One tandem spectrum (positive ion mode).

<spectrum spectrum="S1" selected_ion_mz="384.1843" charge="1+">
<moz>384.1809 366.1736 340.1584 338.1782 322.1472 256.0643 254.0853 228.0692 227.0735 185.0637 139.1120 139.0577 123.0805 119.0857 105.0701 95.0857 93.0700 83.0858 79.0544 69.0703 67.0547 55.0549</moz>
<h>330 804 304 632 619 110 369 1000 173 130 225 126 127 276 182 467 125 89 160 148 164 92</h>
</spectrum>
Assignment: C19H30NO5S+; most likely C19H29NO5S as [M+H]+. No structure assigned. tR 281 s.
Annotated peaks: 384.1809 C19H30NO5S+ (precursor); 366.1736 C19H28NO4S+ loss of H2O; 340.1584 C17H26NO4S+ loss of C2H4O; 338.1782 C18H28NO3S+ loss of CH2O2; 322.1472 C17H24NO3S+ loss of C2H6O2; 256.0643 C11H14NO4S+ loss of C8H16O; 254.0853 C12H16NO3S+ loss of C7H14O2; 228.0692 C10H14NO3S+ loss of C9H16O2; 227.0735 C11H15O3S+ loss of C8H15NO2; 185.0637 C9H13O2S+ loss of C10H17NO3; 139.1120 C9H15O+; 139.0577 C8H11S+; 123.0805 C8H11O+; 119.0857 C9H11+; 105.0701 C8H9+; 95.0857 C7H11+; 93.0700 C7H9+; 83.0858 C6H11+; 79.0544 C6H7+; 69.0703 C5H9+; 67.0547 C5H7+; 55.0549 C4H7+
Ranked candidates for C19H29NO5S [M+H]+: CC1=CC(=O)OC2CC(CCCCCCC1)OC(O)(C1CSC(=O)N1)C2 0.13; something else 0.87

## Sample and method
Sample origin: Homo sapiens
Instrument: Q Exactive
Preparation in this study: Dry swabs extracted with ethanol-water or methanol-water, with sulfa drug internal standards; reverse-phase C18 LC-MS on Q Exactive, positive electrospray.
Sample: time: day 34; method: C18 reverse phase, positive ESI, Q Exactive; treatment: bacteriophage therapy with antibiotics; material: saliva swab; clinical group: Staphylococcus aureus device infection; extract: methanol-water (4:1)
Data set: Bacteriophage
